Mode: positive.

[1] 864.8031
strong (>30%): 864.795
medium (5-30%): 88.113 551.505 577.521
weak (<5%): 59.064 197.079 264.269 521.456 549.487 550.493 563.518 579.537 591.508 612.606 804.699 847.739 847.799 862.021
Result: Ion formula C54H106NO6+; adduct and structure open. Class: Glycerolipids. Retention 10.1 min.
Assigned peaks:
  m/z 264.269 C18H34N+
  m/z 549.487 C35H65O4+
  m/z 551.505 C35H67O4+
  m/z 577.521 C37H69O4+
  m/z 579.537 C37H71O4+
  m/z 864.795 C54H106NO6+ (precursor)

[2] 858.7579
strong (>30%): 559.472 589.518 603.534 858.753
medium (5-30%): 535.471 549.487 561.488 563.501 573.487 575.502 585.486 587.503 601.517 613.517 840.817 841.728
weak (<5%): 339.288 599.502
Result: Lipid: TG 51:4 (C54H96O6, [M+NH4]+). Retention 10.1 min.
Assigned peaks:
  m/z 339.288 C21H39O3+
  m/z 535.471 C34H63O4+
  m/z 549.487 C35H65O4+
  m/z 559.472 C36H63O4+
  m/z 561.488 C36H65O4+
  m/z 563.501 C36H67O4+
  m/z 573.487 C37H65O4+
  m/z 575.502 C37H67O4+
  m/z 585.486 C38H65O4+
  m/z 587.503 C38H67O4+
  m/z 589.518 C38H69O4+
  m/z 599.502 C39H67O4+
  m/z 601.517 C39H69O4+
  m/z 603.534 C39H71O4+
  m/z 613.517 C40H69O4+
  m/z 841.728 C54H97O6+ (NH3 lost)
  m/z 858.753 C54H100NO6+ (precursor)

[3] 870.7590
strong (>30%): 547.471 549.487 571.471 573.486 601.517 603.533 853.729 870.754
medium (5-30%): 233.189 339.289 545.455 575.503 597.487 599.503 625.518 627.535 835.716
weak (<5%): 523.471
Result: Level 3: TG 52:5 | C55H96O6 | [M+NH4]+. Retention 10.1 min.
Assigned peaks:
  m/z 233.189 C16H25O+
  m/z 339.289 C21H39O3+
  m/z 523.471 C33H63O4+
  m/z 545.455 C35H61O4+
  m/z 547.471 C35H63O4+
  m/z 549.487 C35H65O4+
  m/z 571.471 C37H63O4+
  m/z 573.486 C37H65O4+
  m/z 575.503 C37H67O4+
  m/z 597.487 C39H65O4+
  m/z 599.503 C39H67O4+
  m/z 601.517 C39H69O4+
  m/z 603.533 C39H71O4+
  m/z 625.518 C41H69O4+
  m/z 627.535 C41H71O4+
  m/z 835.716 C55H95O5+ (H2O + NH3 lost)
  m/z 853.729 C55H97O6+ (NH3 lost)
  m/z 870.754 C55H100NO6+ (precursor)

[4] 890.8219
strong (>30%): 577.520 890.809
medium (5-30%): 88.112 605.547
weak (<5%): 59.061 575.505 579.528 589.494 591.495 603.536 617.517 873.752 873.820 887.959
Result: Ion formula C56H108NO6+; adduct and structure open. Class: Glycerolipids. Retention 10.1 min.
Assigned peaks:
  m/z 577.520 C37H69O4+
  m/z 591.495 C37H67O5+
  m/z 603.536 C39H71O4+
  m/z 605.547 C39H73O4+
  m/z 890.809 C56H108NO6+ (precursor)

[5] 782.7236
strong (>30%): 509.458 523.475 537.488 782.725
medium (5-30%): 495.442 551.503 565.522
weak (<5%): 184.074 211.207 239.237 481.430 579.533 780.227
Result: triacylglycerol; TG 45:0; C48H92O6; [M+NH4]+. Retention 10.2 min.
Assigned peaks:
  m/z 495.442 C31H59O4+
  m/z 509.458 C32H61O4+
  m/z 523.475 C33H63O4+
  m/z 537.488 C34H65O4+
  m/z 551.503 C35H67O4+
  m/z 565.522 C36H69O4+
  m/z 782.725 C48H96NO6+ (precursor)

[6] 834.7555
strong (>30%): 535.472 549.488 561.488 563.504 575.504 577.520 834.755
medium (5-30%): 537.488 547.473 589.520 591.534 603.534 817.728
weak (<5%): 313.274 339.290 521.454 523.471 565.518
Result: triacylglycerol; TG 49:2; C52H96O6; [M+NH4]+. Retention 10.3 min.
Assigned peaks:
  m/z 523.471 C33H63O4+
  m/z 535.472 C34H63O4+
  m/z 537.488 C34H65O4+
  m/z 547.473 C35H63O4+
  m/z 549.488 C35H65O4+
  m/z 561.488 C36H65O4+
  m/z 563.504 C36H67O4+
  m/z 565.518 C36H69O4+
  m/z 575.504 C37H67O4+
  m/z 577.520 C37H69O4+
  m/z 589.520 C38H69O4+
  m/z 591.534 C38H71O4+
  m/z 603.534 C39H71O4+
  m/z 817.728 C52H97O6+ (NH3 lost)
  m/z 834.755 C52H100NO6+ (precursor)

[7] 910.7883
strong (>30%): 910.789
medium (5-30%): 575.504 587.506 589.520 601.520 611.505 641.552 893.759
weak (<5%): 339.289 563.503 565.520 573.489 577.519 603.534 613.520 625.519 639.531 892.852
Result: Lipid: TG 55:6 (C58H100O6, [M+NH4]+). Only the total of carbons and double bonds is known. Retention 10.3 min.
Assigned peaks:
  m/z 339.289 C21H39O3+
  m/z 563.503 C36H67O4+
  m/z 565.520 C36H69O4+
  m/z 573.489 C37H65O4+
  m/z 575.504 C37H67O4+
  m/z 577.519 C37H69O4+
  m/z 587.506 C38H67O4+
  m/z 589.520 C38H69O4+
  m/z 601.520 C39H69O4+
  m/z 603.534 C39H71O4+
  m/z 611.505 C40H67O4+
  m/z 613.520 C40H69O4+
  m/z 625.519 C41H69O4+
  m/z 639.531 C42H71O4+
  m/z 641.552 C42H73O4+
  m/z 893.759 C58H101O6+ (NH3 lost)
  m/z 910.789 C58H104NO6+ (precursor)

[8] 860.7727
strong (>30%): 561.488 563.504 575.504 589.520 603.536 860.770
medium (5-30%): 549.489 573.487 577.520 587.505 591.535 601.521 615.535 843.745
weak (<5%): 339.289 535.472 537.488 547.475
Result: triacylglycerol; TG 51:3; C54H98O6; [M+NH4]+. Only the total of carbons and double bonds is known. Retention 10.3 min.
Assigned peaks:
  m/z 339.289 C21H39O3+
  m/z 535.472 C34H63O4+
  m/z 537.488 C34H65O4+
  m/z 549.489 C35H65O4+
  m/z 561.488 C36H65O4+
  m/z 563.504 C36H67O4+
  m/z 573.487 C37H65O4+
  m/z 575.504 C37H67O4+
  m/z 577.520 C37H69O4+
  m/z 587.505 C38H67O4+
  m/z 589.520 C38H69O4+
  m/z 591.535 C38H71O4+
  m/z 601.521 C39H69O4+
  m/z 603.536 C39H71O4+
  m/z 615.535 C40H71O4+
  m/z 843.745 C54H99O6+ (NH3 lost)
  m/z 860.770 C54H102NO6+ (precursor)

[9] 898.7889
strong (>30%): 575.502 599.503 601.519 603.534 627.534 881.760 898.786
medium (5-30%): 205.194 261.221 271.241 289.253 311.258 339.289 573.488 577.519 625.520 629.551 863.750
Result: Level 3: TG 54:5 | C57H100O6 | [M+NH4]+. Sum composition; the individual chains are not resolved. Retention 10.3 min.
Assigned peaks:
  m/z 205.194 C15H25+
  m/z 261.221 C18H29O+
  m/z 271.241 C20H31+
  m/z 289.253 C20H33O+
  m/z 311.258 C19H35O3+
  m/z 339.289 C21H39O3+
  m/z 573.488 C37H65O4+
  m/z 575.502 C37H67O4+
  m/z 577.519 C37H69O4+
  m/z 599.503 C39H67O4+
  m/z 601.519 C39H69O4+
  m/z 603.534 C39H71O4+
  m/z 625.520 C41H69O4+
  m/z 627.534 C41H71O4+
  m/z 629.551 C41H73O4+
  m/z 863.750 C57H99O5+ (H2O + NH3 lost)
  m/z 881.760 C57H101O6+ (NH3 lost)
  m/z 898.786 C57H104NO6+ (precursor)

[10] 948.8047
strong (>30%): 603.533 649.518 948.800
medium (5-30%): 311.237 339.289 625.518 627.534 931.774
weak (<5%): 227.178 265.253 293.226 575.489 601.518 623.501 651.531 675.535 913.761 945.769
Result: Lipid: TG 58:8 (C61H102O6, [M+NH4]+). Sum composition; the individual chains are not resolved. Retention 10.3 min.
Assigned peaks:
  m/z 265.253 C18H33O+
  m/z 293.226 C22H29+
  m/z 311.237 C22H31O+
  m/z 339.289 C21H39O3+
  m/z 601.518 C39H69O4+
  m/z 603.533 C39H71O4+
  m/z 625.518 C41H69O4+
  m/z 627.534 C41H71O4+
  m/z 649.518 C43H69O4+
  m/z 931.774 C61H103O6+ (NH3 lost)
  m/z 948.800 C61H106NO6+ (precursor)

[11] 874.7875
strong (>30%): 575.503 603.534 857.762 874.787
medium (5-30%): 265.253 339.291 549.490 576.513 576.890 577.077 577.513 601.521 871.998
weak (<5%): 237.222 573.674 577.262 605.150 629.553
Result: [M+NH4]+ of TG 52:3, C55H100O6 (rule-based lipid annotation). Sum composition; the individual chains are not resolved. Retention 10.4 min.
Assigned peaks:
  m/z 237.222 C16H29O+
  m/z 265.253 C18H33O+
  m/z 339.291 C21H39O3+
  m/z 549.490 C35H65O4+
  m/z 575.503 C37H67O4+
  m/z 601.521 C39H69O4+
  m/z 603.534 C39H71O4+
  m/z 857.762 C55H101O6+ (NH3 lost)
  m/z 874.787 C55H104NO6+ (precursor)

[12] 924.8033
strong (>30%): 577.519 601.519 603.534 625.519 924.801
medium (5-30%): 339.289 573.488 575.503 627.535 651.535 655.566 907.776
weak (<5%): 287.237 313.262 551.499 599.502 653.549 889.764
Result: Level 3: TG 56:6 | C59H102O6 | [M+NH4]+. Sum composition; the individual chains are not resolved. Retention 10.4 min.
Assigned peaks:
  m/z 287.237 C20H31O+
  m/z 339.289 C21H39O3+
  m/z 551.499 C35H67O4+
  m/z 573.488 C37H65O4+
  m/z 575.503 C37H67O4+
  m/z 577.519 C37H69O4+
  m/z 599.502 C39H67O4+
  m/z 601.519 C39H69O4+
  m/z 603.534 C39H71O4+
  m/z 625.519 C41H69O4+
  m/z 627.535 C41H71O4+
  m/z 651.535 C43H71O4+
  m/z 653.549 C43H73O4+
  m/z 655.566 C43H75O4+
  m/z 889.764 C59H101O5+ (H2O + NH3 lost)
  m/z 907.776 C59H103O6+ (NH3 lost)
  m/z 924.801 C59H106NO6+ (precursor)

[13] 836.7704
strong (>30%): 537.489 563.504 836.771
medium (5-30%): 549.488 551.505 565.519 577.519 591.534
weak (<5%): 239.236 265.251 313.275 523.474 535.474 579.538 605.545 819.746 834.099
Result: [M+NH4]+ of TG 49:1, C52H98O6 (rule-based lipid annotation). Retention 10.5 min.
Assigned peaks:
  m/z 535.474 C34H63O4+
  m/z 537.489 C34H65O4+
  m/z 549.488 C35H65O4+
  m/z 551.505 C35H67O4+
  m/z 563.504 C36H67O4+
  m/z 565.519 C36H69O4+
  m/z 577.519 C37H69O4+
  m/z 591.534 C38H71O4+
  m/z 836.771 C52H102NO6+ (precursor)

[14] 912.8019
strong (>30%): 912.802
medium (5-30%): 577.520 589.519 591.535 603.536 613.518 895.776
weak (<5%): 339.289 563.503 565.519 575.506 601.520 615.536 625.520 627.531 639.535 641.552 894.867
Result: Lipid: TG 55:5 (C58H102O6, [M+NH4]+). Sum composition; the individual chains are not resolved. Retention 10.5 min.
Assigned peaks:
  m/z 339.289 C21H39O3+
  m/z 563.503 C36H67O4+
  m/z 565.519 C36H69O4+
  m/z 575.506 C37H67O4+
  m/z 577.520 C37H69O4+
  m/z 589.519 C38H69O4+
  m/z 591.535 C38H71O4+
  m/z 601.520 C39H69O4+
  m/z 603.536 C39H71O4+
  m/z 613.518 C40H69O4+
  m/z 615.536 C40H71O4+
  m/z 625.520 C41H69O4+
  m/z 627.531 C41H71O4+
  m/z 639.535 C42H71O4+
  m/z 641.552 C42H73O4+
  m/z 895.776 C58H103O6+ (NH3 lost)
  m/z 912.802 C58H106NO6+ (precursor)

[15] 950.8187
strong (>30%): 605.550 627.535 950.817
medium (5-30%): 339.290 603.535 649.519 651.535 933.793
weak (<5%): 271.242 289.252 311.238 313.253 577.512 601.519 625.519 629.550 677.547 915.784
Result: Level 3: TG 58:7 | C61H104O6 | [M+NH4]+. Retention 10.5 min.
Assigned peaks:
  m/z 271.242 C20H31+
  m/z 289.252 C20H33O+
  m/z 311.238 C22H31O+
  m/z 313.253 C22H33O+
  m/z 339.290 C21H39O3+
  m/z 601.519 C39H69O4+
  m/z 603.535 C39H71O4+
  m/z 605.550 C39H73O4+
  m/z 625.519 C41H69O4+
  m/z 627.535 C41H71O4+
  m/z 629.550 C41H73O4+
  m/z 649.519 C43H69O4+
  m/z 651.535 C43H71O4+
  m/z 677.547 C45H73O4+
  m/z 915.784 C61H103O5+ (H2O + NH3 lost)
  m/z 933.793 C61H105O6+ (NH3 lost)
  m/z 950.817 C61H108NO6+ (precursor)

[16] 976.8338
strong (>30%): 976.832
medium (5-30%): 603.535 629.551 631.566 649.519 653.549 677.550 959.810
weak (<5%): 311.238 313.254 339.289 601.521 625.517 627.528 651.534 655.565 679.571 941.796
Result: [M+NH4]+ of TG 60:8, C63H106O6 (rule-based lipid annotation). Retention 10.5 min.
Assigned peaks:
  m/z 311.238 C22H31O+
  m/z 339.289 C21H39O3+
  m/z 603.535 C39H71O4+
  m/z 625.517 C41H69O4+
  m/z 629.551 C41H73O4+
  m/z 631.566 C41H75O4+
  m/z 649.519 C43H69O4+
  m/z 651.534 C43H71O4+
  m/z 653.549 C43H73O4+
  m/z 655.565 C43H75O4+
  m/z 677.550 C45H73O4+
  m/z 941.796 C63H105O5+ (H2O + NH3 lost)
  m/z 959.810 C63H107O6+ (NH3 lost)
  m/z 976.832 C63H110NO6+ (precursor)

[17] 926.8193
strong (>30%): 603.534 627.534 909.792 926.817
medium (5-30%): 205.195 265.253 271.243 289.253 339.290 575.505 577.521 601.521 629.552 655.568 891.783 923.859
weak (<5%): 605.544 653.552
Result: Level 3: TG 56:5 | C59H104O6 | [M+NH4]+. Sum composition; the individual chains are not resolved. Retention 10.5 min.
Assigned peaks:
  m/z 205.195 C15H25+
  m/z 265.253 C18H33O+
  m/z 271.243 C20H31+
  m/z 289.253 C20H33O+
  m/z 339.290 C21H39O3+
  m/z 575.505 C37H67O4+
  m/z 577.521 C37H69O4+
  m/z 601.521 C39H69O4+
  m/z 603.534 C39H71O4+
  m/z 627.534 C41H71O4+
  m/z 629.552 C41H73O4+
  m/z 653.552 C43H73O4+
  m/z 655.568 C43H75O4+
  m/z 891.783 C59H103O5+ (H2O + NH3 lost)
  m/z 909.792 C59H105O6+ (NH3 lost)
  m/z 926.817 C59H108NO6+ (precursor)

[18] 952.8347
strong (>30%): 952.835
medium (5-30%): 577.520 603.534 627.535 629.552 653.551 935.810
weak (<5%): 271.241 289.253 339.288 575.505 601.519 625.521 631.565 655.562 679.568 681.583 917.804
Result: triacylglycerol; TG 58:6; C61H106O6; [M+NH4]+. Sum composition; the individual chains are not resolved. Retention 10.6 min.
Assigned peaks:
  m/z 271.241 C20H31+
  m/z 289.253 C20H33O+
  m/z 339.288 C21H39O3+
  m/z 577.520 C37H69O4+
  m/z 601.519 C39H69O4+
  m/z 603.534 C39H71O4+
  m/z 625.521 C41H69O4+
  m/z 627.535 C41H71O4+
  m/z 629.552 C41H73O4+
  m/z 631.565 C41H75O4+
  m/z 653.551 C43H73O4+
  m/z 655.562 C43H75O4+
  m/z 679.568 C45H75O4+
  m/z 681.583 C45H77O4+
  m/z 935.810 C61H107O6+ (NH3 lost)
  m/z 952.835 C61H110NO6+ (precursor)

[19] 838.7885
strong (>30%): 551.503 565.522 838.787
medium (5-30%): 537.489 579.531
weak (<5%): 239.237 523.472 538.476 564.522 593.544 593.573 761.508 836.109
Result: Level 3: TG 49:0 | C52H100O6 | [M+NH4]+. Sum composition; the individual chains are not resolved. Retention 10.7 min.
Assigned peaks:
  m/z 537.489 C34H65O4+
  m/z 551.503 C35H67O4+
  m/z 565.522 C36H69O4+
  m/z 579.531 C37H71O4+
  m/z 838.787 C52H104NO6+ (precursor)

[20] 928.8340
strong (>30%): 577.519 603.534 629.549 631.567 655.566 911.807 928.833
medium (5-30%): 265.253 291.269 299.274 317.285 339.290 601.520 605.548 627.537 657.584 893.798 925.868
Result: triacylglycerol; TG 56:4; C59H106O6; [M+NH4]+. Only the total of carbons and double bonds is known. Retention 10.7 min.
Assigned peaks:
  m/z 265.253 C18H33O+
  m/z 291.269 C20H35O+
  m/z 299.274 C22H35+
  m/z 317.285 C22H37O+
  m/z 339.290 C21H39O3+
  m/z 577.519 C37H69O4+
  m/z 601.520 C39H69O4+
  m/z 603.534 C39H71O4+
  m/z 605.548 C39H73O4+
  m/z 627.537 C41H71O4+
  m/z 629.549 C41H73O4+
  m/z 631.567 C41H75O4+
  m/z 655.566 C43H75O4+
  m/z 657.584 C43H77O4+
  m/z 893.798 C59H105O5+ (H2O + NH3 lost)
  m/z 911.807 C59H107O6+ (NH3 lost)
  m/z 928.833 C59H110NO6+ (precursor)

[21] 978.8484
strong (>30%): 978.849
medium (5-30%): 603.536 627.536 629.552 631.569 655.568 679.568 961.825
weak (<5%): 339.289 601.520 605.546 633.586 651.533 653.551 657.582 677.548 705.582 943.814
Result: Ion formula C63H112NO6+; adduct and structure open. Class: Glycerolipids. Retention 10.7 min.
Assigned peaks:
  m/z 339.289 C21H39O3+
  m/z 601.520 C39H69O4+
  m/z 603.536 C39H71O4+
  m/z 605.546 C39H73O4+
  m/z 627.536 C41H71O4+
  m/z 633.586 C44H75NO+•
  m/z 651.533 C43H71O4+
  m/z 653.551 C43H73O4+
  m/z 655.568 C43H75O4+
  m/z 657.582 C43H77O4+
  m/z 677.548 C45H73O4+
  m/z 679.568 C45H75O4+
  m/z 705.582 C47H77O4+
  m/z 943.814 C63H107O5+ (H2O + NH3 lost)
  m/z 961.825 C63H109O6+ (NH3 lost)
  m/z 978.849 C63H112NO6+ (precursor)

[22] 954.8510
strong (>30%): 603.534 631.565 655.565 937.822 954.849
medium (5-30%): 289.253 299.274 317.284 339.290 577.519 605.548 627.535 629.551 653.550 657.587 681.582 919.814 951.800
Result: Lipid: TG 58:5 (C61H108O6, [M+NH4]+). Sum composition; the individual chains are not resolved. Retention 10.7 min.
Assigned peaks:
  m/z 289.253 C20H33O+
  m/z 299.274 C22H35+
  m/z 317.284 C22H37O+
  m/z 339.290 C21H39O3+
  m/z 577.519 C37H69O4+
  m/z 603.534 C39H71O4+
  m/z 605.548 C39H73O4+
  m/z 627.535 C41H71O4+
  m/z 629.551 C41H73O4+
  m/z 631.565 C41H75O4+
  m/z 653.550 C43H73O4+
  m/z 655.565 C43H75O4+
  m/z 681.582 C45H77O4+
  m/z 919.814 C61H107O5+ (H2O + NH3 lost)
  m/z 937.822 C61H109O6+ (NH3 lost)
  m/z 954.849 C61H112NO6+ (precursor)

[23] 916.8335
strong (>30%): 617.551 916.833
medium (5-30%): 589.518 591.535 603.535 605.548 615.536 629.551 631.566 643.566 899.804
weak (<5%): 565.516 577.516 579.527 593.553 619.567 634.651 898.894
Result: Level 3: TG 55:3 | C58H106O6 | [M+NH4]+. Only the total of carbons and double bonds is known. Retention 10.8 min.
Assigned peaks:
  m/z 565.516 C36H69O4+
  m/z 577.516 C37H69O4+
  m/z 589.518 C38H69O4+
  m/z 591.535 C38H71O4+
  m/z 593.553 C38H73O4+
  m/z 603.535 C39H71O4+
  m/z 605.548 C39H73O4+
  m/z 615.536 C40H71O4+
  m/z 617.551 C40H73O4+
  m/z 619.567 C40H75O4+
  m/z 629.551 C41H73O4+
  m/z 631.566 C41H75O4+
  m/z 643.566 C42H75O4+
  m/z 899.804 C58H107O6+ (NH3 lost)
  m/z 916.833 C58H110NO6+ (precursor)

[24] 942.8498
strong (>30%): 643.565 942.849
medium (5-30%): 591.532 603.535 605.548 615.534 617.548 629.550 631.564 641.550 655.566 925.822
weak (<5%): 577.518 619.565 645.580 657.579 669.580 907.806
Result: Lipid: TG 57:4 (C60H108O6, [M+NH4]+). Only the total of carbons and double bonds is known. Retention 10.8 min.
Assigned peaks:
  m/z 577.518 C37H69O4+
  m/z 591.532 C38H71O4+
  m/z 603.535 C39H71O4+
  m/z 605.548 C39H73O4+
  m/z 615.534 C40H71O4+
  m/z 617.548 C40H73O4+
  m/z 619.565 C40H75O4+
  m/z 629.550 C41H73O4+
  m/z 631.564 C41H75O4+
  m/z 641.550 C42H73O4+
  m/z 643.565 C42H75O4+
  m/z 645.580 C42H77O4+
  m/z 655.566 C43H75O4+
  m/z 657.579 C43H77O4+
  m/z 669.580 C44H77O4+
  m/z 907.806 C60H107O5+ (H2O + NH3 lost)
  m/z 925.822 C60H109O6+ (NH3 lost)
  m/z 942.849 C60H112NO6+ (precursor)

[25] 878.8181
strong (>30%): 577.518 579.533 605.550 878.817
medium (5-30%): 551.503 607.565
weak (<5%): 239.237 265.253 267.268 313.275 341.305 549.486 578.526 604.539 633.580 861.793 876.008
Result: Lipid: TG 52:1 (C55H104O6, [M+NH4]+). Sum composition; the individual chains are not resolved. Retention 10.8 min.
Assigned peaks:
  m/z 549.486 C35H65O4+
  m/z 551.503 C35H67O4+
  m/z 577.518 C37H69O4+
  m/z 579.533 C37H71O4+
  m/z 605.550 C39H73O4+
  m/z 607.565 C39H75O4+
  m/z 861.793 C55H105O6+ (NH3 lost)
  m/z 878.817 C55H108NO6+ (precursor)

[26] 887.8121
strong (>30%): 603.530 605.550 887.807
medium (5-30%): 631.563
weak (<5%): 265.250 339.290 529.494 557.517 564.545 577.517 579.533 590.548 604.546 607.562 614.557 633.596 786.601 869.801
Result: Ion C57H107O6+, likely [M+H]+ of C57H106O6; structure open. Class: Glycerolipids. Retention 10.8 min.
Assigned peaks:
  m/z 577.517 C37H69O4+
  m/z 603.530 C39H71O4+
  m/z 605.550 C39H73O4+
  m/z 631.563 C41H75O4+
  m/z 869.801 C57H105O5+ (H2O lost)
  m/z 887.807 C57H107O6+ (precursor)

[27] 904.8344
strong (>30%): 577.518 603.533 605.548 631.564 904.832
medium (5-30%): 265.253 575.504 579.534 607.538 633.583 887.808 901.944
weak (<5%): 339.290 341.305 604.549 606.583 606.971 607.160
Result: Level 3: TG 54:2 | C57H106O6 | [M+NH4]+. Only the total of carbons and double bonds is known. Retention 10.8 min.
Assigned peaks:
  m/z 265.253 C18H33O+
  m/z 575.504 C37H67O4+
  m/z 577.518 C37H69O4+
  m/z 579.534 C37H71O4+
  m/z 603.533 C39H71O4+
  m/z 604.549 C35H74NO6+
  m/z 605.548 C39H73O4+
  m/z 631.564 C41H75O4+
  m/z 633.583 C41H77O4+
  m/z 887.808 C57H107O6+ (NH3 lost)
  m/z 904.832 C57H110NO6+ (precursor)

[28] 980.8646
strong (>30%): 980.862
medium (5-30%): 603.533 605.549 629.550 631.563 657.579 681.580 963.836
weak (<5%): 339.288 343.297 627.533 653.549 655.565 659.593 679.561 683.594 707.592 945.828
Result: triacylglycerol; TG 60:6; C63H110O6; [M+NH4]+. Sum composition; the individual chains are not resolved. Retention 10.8 min.
Assigned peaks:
  m/z 339.288 C21H39O3+
  m/z 343.297 C24H39O+
  m/z 603.533 C39H71O4+
  m/z 605.549 C39H73O4+
  m/z 627.533 C41H71O4+
  m/z 629.550 C41H73O4+
  m/z 631.563 C41H75O4+
  m/z 653.549 C43H73O4+
  m/z 655.565 C43H75O4+
  m/z 657.579 C43H77O4+
  m/z 659.593 C43H79O4+
  m/z 679.561 C45H75O4+
  m/z 681.580 C45H77O4+
  m/z 683.594 C45H79O4+
  m/z 707.592 C47H79O4+
  m/z 945.828 C63H109O5+ (H2O + NH3 lost)
  m/z 963.836 C63H111O6+ (NH3 lost)
  m/z 980.862 C63H114NO6+ (precursor)

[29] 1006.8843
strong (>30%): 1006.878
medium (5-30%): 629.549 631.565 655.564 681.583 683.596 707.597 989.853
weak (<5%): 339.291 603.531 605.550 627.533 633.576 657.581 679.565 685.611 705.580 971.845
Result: triacylglycerol; TG 62:7; C65H112O6; [M+NH4]+. Retention 10.8 min.
Assigned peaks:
  m/z 339.291 C21H39O3+
  m/z 603.531 C39H71O4+
  m/z 605.550 C39H73O4+
  m/z 627.533 C41H71O4+
  m/z 629.549 C41H73O4+
  m/z 631.565 C41H75O4+
  m/z 655.564 C43H75O4+
  m/z 657.581 C43H77O4+
  m/z 679.565 C45H75O4+
  m/z 681.583 C45H77O4+
  m/z 683.596 C45H79O4+
  m/z 685.611 C45H81O4+
  m/z 705.580 C47H77O4+
  m/z 707.597 C47H79O4+
  m/z 971.845 C65H111O5+ (H2O + NH3 lost)
  m/z 989.853 C65H113O6+ (NH3 lost)
  m/z 1006.878 C65H116NO6+ (precursor)

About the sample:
Species: Homo sapiens
Genotype: LOC antisense knockdown
Strain: HuH-7_Lok
Material: cells
Dose: 200 uM
Treatment: BSA-oleic acid
Medium: delipidated serum DMEM
Method: positive mode QTOF
Time: 24 hours
Title: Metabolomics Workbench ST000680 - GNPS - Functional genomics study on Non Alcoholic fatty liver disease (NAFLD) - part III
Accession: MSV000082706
